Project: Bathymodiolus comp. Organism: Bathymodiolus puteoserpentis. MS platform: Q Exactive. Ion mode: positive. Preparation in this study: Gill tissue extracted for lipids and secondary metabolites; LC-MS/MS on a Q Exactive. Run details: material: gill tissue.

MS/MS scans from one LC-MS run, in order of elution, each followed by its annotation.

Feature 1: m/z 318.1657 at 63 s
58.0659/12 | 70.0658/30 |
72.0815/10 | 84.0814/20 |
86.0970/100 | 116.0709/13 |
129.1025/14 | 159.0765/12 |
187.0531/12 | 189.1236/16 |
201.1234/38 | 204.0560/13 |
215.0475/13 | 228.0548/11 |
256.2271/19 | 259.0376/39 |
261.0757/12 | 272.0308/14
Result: Likely formula C13H23N3O6 ([M+H]+, ion C13H24N3O6+). Estimated probability 0.93.
Peaks:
201.1234 C9H17N2O3+ (C4H7NO3 lost)
189.1236 C8H17N2O3+ (C5H7NO3 lost)
159.0765 C6H11N2O3+ (C7H13NO3 lost)
129.1025 C6H13N2O+ (C7H11NO5 lost)
116.0709 C5H10NO2+
86.0970 C5H12N+
84.0814 C5H10N+
72.0815 C4H10N+
70.0658 C4H8N+
58.0659 C3H8N+

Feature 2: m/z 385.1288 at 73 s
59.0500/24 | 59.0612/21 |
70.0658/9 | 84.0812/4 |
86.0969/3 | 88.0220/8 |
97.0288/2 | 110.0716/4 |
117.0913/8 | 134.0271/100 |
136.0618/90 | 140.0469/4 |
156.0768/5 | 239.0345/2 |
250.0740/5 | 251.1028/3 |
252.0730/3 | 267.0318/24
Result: C14H20N6O5S, [M+H]+: S-adenosylhomocysteine or an isomer (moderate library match). C(N)(CCSCC1OC(n2cnc3c(N)ncnc32)C(O)C1O)C(=O)O.
Peaks:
134.0271 C4H8NO2S+
97.0288 C5H5O2+
88.0220 C3H6NS+

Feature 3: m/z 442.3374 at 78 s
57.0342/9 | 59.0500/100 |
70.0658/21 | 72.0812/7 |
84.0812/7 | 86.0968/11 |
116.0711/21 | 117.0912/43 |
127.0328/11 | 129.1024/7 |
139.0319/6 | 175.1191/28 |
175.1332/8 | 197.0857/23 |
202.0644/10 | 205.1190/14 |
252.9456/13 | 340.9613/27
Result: Composition C21H48NO8+; not identified further. Estimated probability 0.96.
Peaks:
175.1332 C9H19O3+
117.0912 C6H13O2+
59.0500 C3H7O+
57.0342 C3H5O+

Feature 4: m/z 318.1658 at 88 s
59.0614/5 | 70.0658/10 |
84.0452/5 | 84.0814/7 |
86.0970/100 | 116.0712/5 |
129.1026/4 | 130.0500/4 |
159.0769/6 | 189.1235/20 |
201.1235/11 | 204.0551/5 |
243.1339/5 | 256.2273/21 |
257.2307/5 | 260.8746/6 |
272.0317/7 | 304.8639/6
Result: Likely formula C13H23N3O6 ([M+H]+, ion C13H24N3O6+). Estimated probability 0.97.
Peaks:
243.1339 C11H19N2O4+ (C2H5NO2 lost)
201.1235 C9H17N2O3+ (C4H7NO3 lost)
189.1235 C8H17N2O3+ (C5H7NO3 lost)
159.0769 C6H11N2O3+ (C7H13NO3 lost)
130.0500 C5H8NO3+ (C8H16N2O3 lost)
129.1026 C6H13N2O+ (C7H11NO5 lost)
116.0712 C5H10NO2+
86.0970 C5H12N+
84.0814 C5H10N+
84.0452 C4H6NO+
70.0658 C4H8N+
59.0614 C2H7N2+

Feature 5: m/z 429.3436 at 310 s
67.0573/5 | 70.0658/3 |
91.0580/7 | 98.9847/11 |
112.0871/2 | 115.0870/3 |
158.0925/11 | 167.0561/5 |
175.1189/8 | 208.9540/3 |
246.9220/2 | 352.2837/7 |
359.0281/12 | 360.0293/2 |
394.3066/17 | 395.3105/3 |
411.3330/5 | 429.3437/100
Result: Likely formula C22H44N4O4 ([M+H]+, ion C22H45N4O4+). Estimated probability 0.98.
Peaks:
429.3437 C22H45N4O4+ (precursor)
411.3330 C22H43N4O3+ (H2O lost)
394.3066 C22H40N3O3+ (H2O + NH3 lost)
352.2837 C19H36N4O2+•
175.1189 C6H15N4O2+
167.0561 C6H7N4O2+
158.0925 C6H12N3O2+
115.0870 C5H11N2O+
112.0871 C5H10N3+
70.0658 C4H8N+

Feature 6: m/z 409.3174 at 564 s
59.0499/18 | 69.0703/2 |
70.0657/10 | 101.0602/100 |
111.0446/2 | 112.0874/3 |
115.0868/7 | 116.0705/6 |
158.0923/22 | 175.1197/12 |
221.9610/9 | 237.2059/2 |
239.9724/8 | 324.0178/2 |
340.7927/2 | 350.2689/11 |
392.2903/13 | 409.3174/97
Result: Likely formula C22H40N4O3 ([M+H]+, ion C22H41N4O3+). Class: Carboxylic acids and derivatives. Estimated probability 0.89.
Peaks:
409.3174 C22H41N4O3+ (precursor)
175.1197 C6H15N4O2+
158.0923 C6H12N3O2+
116.0705 C5H10NO2+
115.0868 C5H11N2O+
101.0602 C5H9O2+
70.0657 C4H8N+
59.0499 C3H7O+

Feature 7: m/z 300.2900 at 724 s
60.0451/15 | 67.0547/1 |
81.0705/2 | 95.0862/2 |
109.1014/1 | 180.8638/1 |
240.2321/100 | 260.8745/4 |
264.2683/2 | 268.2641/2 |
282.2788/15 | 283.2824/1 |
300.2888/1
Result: Likely formula C18H37NO2 ([M+H]+, ion C18H38NO2+). Estimated probability 0.97.
Peaks:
300.2888 C18H38NO2+ (precursor)
240.2321 C15H30NO+ (C3H8O lost)
60.0451 C2H6NO+

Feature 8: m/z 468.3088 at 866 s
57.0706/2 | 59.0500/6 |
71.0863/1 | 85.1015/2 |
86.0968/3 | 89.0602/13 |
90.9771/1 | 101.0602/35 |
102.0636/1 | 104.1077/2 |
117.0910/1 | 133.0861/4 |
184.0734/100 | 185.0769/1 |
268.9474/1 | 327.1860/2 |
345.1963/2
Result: Composition C22H47NO7P+; not identified further. Estimated probability 1.00.
Peaks:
184.0734 C5H15NO4P+
101.0602 C5H9O2+
89.0602 C4H9O2+
59.0500 C3H7O+

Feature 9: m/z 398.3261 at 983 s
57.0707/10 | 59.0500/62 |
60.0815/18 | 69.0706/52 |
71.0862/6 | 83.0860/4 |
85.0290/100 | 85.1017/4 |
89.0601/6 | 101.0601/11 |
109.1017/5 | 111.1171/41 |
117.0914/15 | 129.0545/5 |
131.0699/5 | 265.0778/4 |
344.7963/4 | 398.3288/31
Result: Composition C23H44NO4+; not identified further. Estimated probability 1.00.
Peaks:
398.3288 C23H44NO4+ (precursor)
131.0699 C6H11O3+
129.0545 C6H9O3+
117.0914 C6H13O2+
111.1171 C8H15+
109.1017 C8H13+
101.0601 C5H9O2+
85.0290 C4H5O2+
83.0860 C6H11+
71.0862 C5H11+
69.0706 C5H9+
60.0815 C3H10N+
59.0500 C3H7O+
57.0707 C4H9+

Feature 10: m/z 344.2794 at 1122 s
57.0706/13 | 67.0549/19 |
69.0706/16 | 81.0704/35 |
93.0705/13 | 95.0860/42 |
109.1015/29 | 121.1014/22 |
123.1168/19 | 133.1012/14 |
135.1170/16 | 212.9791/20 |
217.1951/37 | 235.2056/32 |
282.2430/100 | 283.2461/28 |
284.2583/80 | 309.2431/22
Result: Composition C19H38NO4+; not identified further. Estimated probability 1.00.
Peaks:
309.2431 C19H33O3+ (H2O + NH3 lost)
284.2583 C17H34NO2+ (C2H4O2 lost)
282.2430 C17H32NO2+ (C2H6O2 lost)
235.2056 C16H27O+ (C3H11NO3 lost)
217.1951 C16H25+ (C3H13NO4 lost)
135.1170 C10H15+
133.1012 C10H13+
123.1168 C9H15+
121.1014 C9H13+
109.1015 C8H13+
95.0860 C7H11+
93.0705 C7H9+
81.0704 C6H9+
69.0706 C5H9+
67.0549 C5H7+
57.0706 C4H9+

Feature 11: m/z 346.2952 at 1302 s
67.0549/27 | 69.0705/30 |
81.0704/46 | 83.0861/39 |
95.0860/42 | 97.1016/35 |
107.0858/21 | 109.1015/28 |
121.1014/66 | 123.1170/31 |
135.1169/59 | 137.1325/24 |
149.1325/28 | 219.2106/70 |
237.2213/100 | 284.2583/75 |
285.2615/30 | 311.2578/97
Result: Composition C19H40NO4+; not identified further. Class: Glycerolipids. Estimated probability 1.00.
Peaks:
284.2583 C17H34NO2+ (C2H6O2 lost)
237.2213 C16H29O+ (C3H11NO3 lost)
219.2106 C16H27+ (C3H13NO4 lost)
149.1325 C11H17+ (C8H23NO4 lost)
137.1325 C10H17+
135.1169 C10H15+
123.1170 C9H15+
121.1014 C9H13+
109.1015 C8H13+
107.0858 C8H11+
97.1016 C7H13+
95.0860 C7H11+
83.0861 C6H11+
81.0704 C6H9+
69.0705 C5H9+
67.0549 C5H7+

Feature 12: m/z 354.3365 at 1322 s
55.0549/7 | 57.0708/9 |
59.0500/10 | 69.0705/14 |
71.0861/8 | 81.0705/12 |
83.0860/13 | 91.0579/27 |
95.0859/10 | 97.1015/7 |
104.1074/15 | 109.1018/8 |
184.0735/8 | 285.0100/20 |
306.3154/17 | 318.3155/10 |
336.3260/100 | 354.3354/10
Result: Likely formula C22H43NO2 ([M+H]+, ion C22H44NO2+). Estimated probability 0.92.
Peaks:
354.3354 C22H44NO2+ (precursor)
336.3260 C22H42NO+ (H2O lost)
318.3155 C22H40N+ (2 H2O lost)
109.1018 C8H13+
104.1074 C5H14NO+
97.1015 C7H13+
95.0859 C7H11+
83.0860 C6H11+
81.0705 C6H9+
71.0861 C5H11+
69.0705 C5H9+
59.0500 C3H7O+
57.0708 C4H9+
55.0549 C4H7+

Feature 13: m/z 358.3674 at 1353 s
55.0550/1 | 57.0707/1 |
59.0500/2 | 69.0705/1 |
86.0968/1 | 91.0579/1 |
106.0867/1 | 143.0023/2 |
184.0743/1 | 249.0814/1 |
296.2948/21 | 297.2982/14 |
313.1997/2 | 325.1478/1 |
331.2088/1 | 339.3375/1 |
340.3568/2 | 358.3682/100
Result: Composition C22H48NO2+; not identified further. Estimated probability 0.92.
Peaks:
358.3682 C22H48NO2+ (precursor)
296.2948 C19H38NO+ (C3H10O lost)
69.0705 C5H9+
59.0500 C3H7O+
57.0707 C4H9+

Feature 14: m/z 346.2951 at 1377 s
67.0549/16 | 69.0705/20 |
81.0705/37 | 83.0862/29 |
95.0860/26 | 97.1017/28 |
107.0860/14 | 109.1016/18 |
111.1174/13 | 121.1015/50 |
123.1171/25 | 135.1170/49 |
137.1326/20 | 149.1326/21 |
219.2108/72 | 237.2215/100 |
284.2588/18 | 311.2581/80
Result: Likely formula C19H36O4 ([M+NH4]+, ion C19H40NO4+). Estimated probability 0.99.
Peaks:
311.2581 C19H35O3+ (H2O + NH3 lost)
284.2588 C17H34NO2+ (C2H6O2 lost)
237.2215 C16H29O+ (C3H11NO3 lost)
219.2108 C16H27+ (C3H13NO4 lost)
149.1326 C11H17+ (C8H23NO4 lost)
137.1326 C10H17+
135.1170 C10H15+
123.1171 C9H15+
121.1015 C9H13+
111.1174 C8H15+
109.1016 C8H13+
107.0860 C8H11+
97.1017 C7H13+
95.0860 C7H11+
83.0862 C6H11+
81.0705 C6H9+
69.0705 C5H9+
67.0549 C5H7+

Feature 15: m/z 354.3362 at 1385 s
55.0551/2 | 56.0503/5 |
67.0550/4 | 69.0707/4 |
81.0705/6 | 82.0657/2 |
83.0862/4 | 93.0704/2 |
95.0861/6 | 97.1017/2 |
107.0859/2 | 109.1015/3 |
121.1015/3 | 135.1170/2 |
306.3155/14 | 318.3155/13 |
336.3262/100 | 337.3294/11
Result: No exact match. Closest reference: SPB 17:1;O2 ([M+H]+ 286.2741), shifted by +68.0626 (+C5H8). Ion C22H44NO2+, neutral C22H43NO2. The link is tentative.
Peaks:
336.3262 C22H42NO+ (H2O lost)
318.3155 C22H40N+ (2 H2O lost)
306.3155 C21H40N+ (CH4O2 lost)
135.1170 C10H15+
121.1015 C9H13+
109.1015 C8H13+
107.0859 C8H11+
97.1017 C7H13+
95.0861 C7H11+
93.0704 C7H9+
83.0862 C6H11+
82.0657 C5H8N+
81.0705 C6H9+
69.0707 C5H9+
67.0550 C5H7+
56.0503 C3H6N+
55.0551 C4H7+

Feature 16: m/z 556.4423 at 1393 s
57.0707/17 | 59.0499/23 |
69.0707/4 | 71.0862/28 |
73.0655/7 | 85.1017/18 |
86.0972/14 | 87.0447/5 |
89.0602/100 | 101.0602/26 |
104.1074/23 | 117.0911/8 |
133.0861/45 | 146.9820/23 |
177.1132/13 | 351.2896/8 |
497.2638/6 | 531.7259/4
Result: Composition C28H62NO9+; not identified further. Class: Organooxygen compounds. Estimated probability 1.00.
Peaks:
177.1132 C8H17O4+
133.0861 C6H13O3+
117.0911 C6H13O2+
101.0602 C5H9O2+
89.0602 C4H9O2+
87.0447 C4H7O2+
85.1017 C6H13+
73.0655 C4H9O+
71.0862 C5H11+
69.0707 C5H9+
59.0499 C3H7O+
57.0707 C4H9+

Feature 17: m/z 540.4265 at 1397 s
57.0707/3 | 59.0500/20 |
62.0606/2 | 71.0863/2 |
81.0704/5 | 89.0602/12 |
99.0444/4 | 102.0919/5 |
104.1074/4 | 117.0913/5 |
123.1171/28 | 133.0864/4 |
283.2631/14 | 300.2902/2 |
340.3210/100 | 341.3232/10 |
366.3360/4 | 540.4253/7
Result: Likely formula C31H57NO6 ([M+H]+, ion C31H58NO6+). Class: Fatty Acyls. Estimated probability 0.91.
Structure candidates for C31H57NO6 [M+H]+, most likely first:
CCCCCCCCCCCCCCCC(=O)OCCN1C(C)(C)CC(OC(=O)CCC(=O)O)CC1(C)C (in silico): 0.23
none of these: 0.77
Peaks:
540.4253 C31H58NO6+ (precursor)
340.3210 C21H42NO2+
283.2631 C18H35O2+
123.1171 C9H15+
117.0913 C6H13O2+
104.1074 C5H14NO+
102.0919 C5H12NO+
99.0444 C5H7O2+
81.0704 C6H9+
59.0500 C3H7O+

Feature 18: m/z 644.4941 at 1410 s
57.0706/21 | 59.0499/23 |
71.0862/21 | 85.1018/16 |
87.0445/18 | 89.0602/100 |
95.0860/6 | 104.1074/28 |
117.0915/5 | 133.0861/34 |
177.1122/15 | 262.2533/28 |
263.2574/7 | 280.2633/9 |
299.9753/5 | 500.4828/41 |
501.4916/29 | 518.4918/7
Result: Composition C32H70NO11+; not identified further. Estimated probability 0.99.
Peaks:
262.2533 C18H32N+
177.1122 C8H17O4+
133.0861 C6H13O3+
117.0915 C6H13O2+
95.0860 C7H11+
89.0602 C4H9O2+
87.0445 C4H7O2+
85.1018 C6H13+
71.0862 C5H11+
59.0499 C3H7O+
57.0706 C4H9+

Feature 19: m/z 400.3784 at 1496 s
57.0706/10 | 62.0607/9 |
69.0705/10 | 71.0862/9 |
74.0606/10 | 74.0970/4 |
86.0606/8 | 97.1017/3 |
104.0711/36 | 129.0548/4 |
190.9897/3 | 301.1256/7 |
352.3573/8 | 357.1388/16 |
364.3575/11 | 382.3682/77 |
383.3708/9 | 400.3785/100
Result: Likely formula C24H49NO3 ([M+H]+, ion C24H50NO3+). Estimated probability 0.85.
Peaks:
400.3785 C24H50NO3+ (precursor)
382.3682 C24H48NO2+ (H2O lost)
364.3575 C24H46NO+ (2 H2O lost)
352.3573 C23H46NO+ (CH4O2 lost)
129.0548 C6H9O3+
104.0711 C4H10NO2+
86.0606 C4H8NO+
74.0970 C4H12N+
74.0606 C3H8NO+
71.0862 C5H11+
69.0705 C5H9+
62.0607 C2H8NO+
57.0706 C4H9+

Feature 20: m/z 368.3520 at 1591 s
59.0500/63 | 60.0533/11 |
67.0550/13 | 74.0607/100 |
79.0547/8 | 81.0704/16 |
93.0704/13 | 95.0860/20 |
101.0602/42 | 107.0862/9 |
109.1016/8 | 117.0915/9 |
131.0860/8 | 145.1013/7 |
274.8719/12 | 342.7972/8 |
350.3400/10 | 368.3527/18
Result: Likely formula C23H45NO2 ([M+H]+, ion C23H46NO2+). Estimated probability 0.78.
Peaks:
368.3527 C23H46NO2+ (precursor)
145.1013 C11H13+
131.0860 C10H11+
117.0915 C6H13O2+
109.1016 C8H13+
107.0862 C8H11+
101.0602 C5H9O2+
95.0860 C7H11+
93.0704 C7H9+
81.0704 C6H9+
79.0547 C6H7+
74.0607 C3H8NO+
67.0550 C5H7+
59.0500 C3H7O+

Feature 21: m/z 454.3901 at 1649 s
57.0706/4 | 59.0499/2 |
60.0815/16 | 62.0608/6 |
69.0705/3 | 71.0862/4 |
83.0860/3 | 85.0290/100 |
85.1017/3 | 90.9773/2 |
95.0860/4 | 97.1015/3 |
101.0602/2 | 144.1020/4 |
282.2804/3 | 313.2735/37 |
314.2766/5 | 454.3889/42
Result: Composition C27H52NO4+; not identified further. Estimated probability 0.99.
Peaks:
454.3889 C27H52NO4+ (precursor)
85.0290 C4H5O2+
62.0608 C2H8NO+
60.0815 C3H10N+
57.0706 C4H9+

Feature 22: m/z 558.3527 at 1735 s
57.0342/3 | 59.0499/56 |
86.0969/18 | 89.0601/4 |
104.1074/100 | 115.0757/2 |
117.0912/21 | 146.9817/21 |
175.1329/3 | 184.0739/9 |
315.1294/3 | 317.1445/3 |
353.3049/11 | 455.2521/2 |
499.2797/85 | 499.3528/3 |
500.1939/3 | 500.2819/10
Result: Likely formula C27H54NO7P ([M+Na]+, ion C27H54NNaO7P+). Estimated probability 0.96.
Peaks:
499.2797 C24H45NaO7P+ (C3H9N lost)
146.9817 C2H5NaO4P+
117.0912 C6H13O2+
104.1074 C5H14NO+
86.0969 C5H12N+
59.0499 C3H7O+

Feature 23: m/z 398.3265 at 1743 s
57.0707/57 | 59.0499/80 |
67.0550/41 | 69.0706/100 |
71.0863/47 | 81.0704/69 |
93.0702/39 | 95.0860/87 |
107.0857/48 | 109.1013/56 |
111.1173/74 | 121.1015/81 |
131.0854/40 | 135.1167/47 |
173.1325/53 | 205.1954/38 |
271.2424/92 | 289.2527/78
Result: Composition C23H44NO4+; not identified further. Estimated probability 1.00.
Peaks:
289.2527 C20H33O+ (C3H11NO3 lost)
271.2424 C20H31+ (C3H13NO4 lost)
205.1954 C15H25+ (C8H19NO4 lost)
173.1325 C13H17+
135.1167 C10H15+
131.0854 C10H11+
121.1015 C9H13+
111.1173 C8H15+
109.1013 C8H13+
107.0857 C8H11+
95.0860 C7H11+
93.0702 C7H9+
81.0704 C6H9+
71.0863 C5H11+
69.0706 C5H9+
67.0550 C5H7+
59.0499 C3H7O+
57.0707 C4H9+

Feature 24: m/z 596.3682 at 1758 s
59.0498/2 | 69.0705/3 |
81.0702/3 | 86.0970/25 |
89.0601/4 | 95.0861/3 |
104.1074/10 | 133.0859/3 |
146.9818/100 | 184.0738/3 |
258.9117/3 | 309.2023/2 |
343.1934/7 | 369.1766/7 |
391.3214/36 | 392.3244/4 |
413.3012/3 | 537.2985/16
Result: Likely formula C30H56NO7P ([M+Na]+, ion C30H56NNaO7P+). Estimated probability 0.92.
Peaks:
537.2985 C27H47NaO7P+ (C3H9N lost)
391.3214 C25H43O3+
146.9818 C2H5NaO4P+
104.1074 C5H14NO+
86.0970 C5H12N+

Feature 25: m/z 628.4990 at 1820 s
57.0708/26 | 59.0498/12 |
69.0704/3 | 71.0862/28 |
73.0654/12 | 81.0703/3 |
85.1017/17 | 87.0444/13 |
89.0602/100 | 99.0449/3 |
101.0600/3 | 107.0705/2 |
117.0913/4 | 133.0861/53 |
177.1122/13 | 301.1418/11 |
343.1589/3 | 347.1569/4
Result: Likely formula C32H66O10 ([M+NH4]+, ion C32H70NO10+). Class: Organooxygen compounds. Estimated probability 0.96.
Structure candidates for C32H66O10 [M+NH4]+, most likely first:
CCCCCCCCCCCCCCOCCOCCOCCOCCOCCOCCOCCOCCOCCO: 0.50
none of these: 0.50
Peaks:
177.1122 C8H17O4+
133.0861 C6H13O3+
117.0913 C6H13O2+
89.0602 C4H9O2+
87.0444 C4H7O2+
85.1017 C6H13+
73.0654 C4H9O+
71.0862 C5H11+
59.0498 C3H7O+
57.0708 C4H9+

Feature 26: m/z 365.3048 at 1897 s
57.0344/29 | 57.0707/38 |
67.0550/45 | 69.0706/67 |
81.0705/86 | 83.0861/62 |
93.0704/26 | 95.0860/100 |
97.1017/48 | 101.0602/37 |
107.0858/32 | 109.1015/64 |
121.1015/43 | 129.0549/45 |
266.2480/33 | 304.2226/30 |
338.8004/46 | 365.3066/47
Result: Composition C23H41O3+; not identified further. Estimated probability 0.99.
Peaks:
365.3066 C23H41O3+ (precursor)
129.0549 C6H9O3+
121.1015 C9H13+
109.1015 C8H13+
107.0858 C8H11+
101.0602 C5H9O2+
97.1017 C7H13+
95.0860 C7H11+
93.0704 C7H9+
83.0861 C6H11+
81.0705 C6H9+
69.0706 C5H9+
67.0550 C5H7+
57.0707 C4H9+
57.0344 C3H5O+

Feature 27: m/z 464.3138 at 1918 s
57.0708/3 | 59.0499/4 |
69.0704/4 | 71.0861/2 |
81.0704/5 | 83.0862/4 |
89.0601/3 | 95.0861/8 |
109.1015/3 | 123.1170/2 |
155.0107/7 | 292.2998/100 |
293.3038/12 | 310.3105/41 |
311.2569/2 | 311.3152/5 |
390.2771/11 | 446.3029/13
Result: Likely formula C23H46NO6P ([M+H]+, ion C23H47NO6P+). Class: Glycerophospholipids. Estimated probability 0.96.
Structure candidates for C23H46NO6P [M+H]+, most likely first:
CCCCCC=CCC=CCCCCCCCCNCCOP(=O)(O)OCC(O)CO (in silico): 0.13
none of these: 0.87
Peaks:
446.3029 C23H45NO5P+ (H2O lost)
390.2771 C20H41NO4P+ (C3H6O2 lost)
310.3105 C20H40NO+ (C3H7O5P lost)
292.2998 C20H38N+ (C3H9O6P lost)
155.0107 C3H8O5P+
95.0861 C7H11+
83.0862 C6H11+
81.0704 C6H9+
59.0499 C3H7O+

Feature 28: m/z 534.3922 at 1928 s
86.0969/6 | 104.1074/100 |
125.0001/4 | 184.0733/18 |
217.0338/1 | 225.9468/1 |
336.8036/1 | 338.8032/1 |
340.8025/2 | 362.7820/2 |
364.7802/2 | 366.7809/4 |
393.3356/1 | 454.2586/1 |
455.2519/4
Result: Composition C28H57NO6P+; not identified further. Estimated probability 0.99.
Peaks:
184.0733 C5H15NO4P+
125.0001 C2H6O4P+
104.1074 C5H14NO+
86.0969 C5H12N+

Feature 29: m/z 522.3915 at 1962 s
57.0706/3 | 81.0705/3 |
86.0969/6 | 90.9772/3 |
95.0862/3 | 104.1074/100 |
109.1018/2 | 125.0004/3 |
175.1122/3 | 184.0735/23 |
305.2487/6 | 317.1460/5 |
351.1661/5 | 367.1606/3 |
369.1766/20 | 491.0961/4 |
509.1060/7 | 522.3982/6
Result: [M+H]+ of LPC O-19:1, C27H56NO6P. Estimated probability 0.90.
Peaks:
522.3982 C27H57NO6P+ (precursor)
184.0735 C5H15NO4P+
104.1074 C5H14NO+
86.0969 C5H12N+
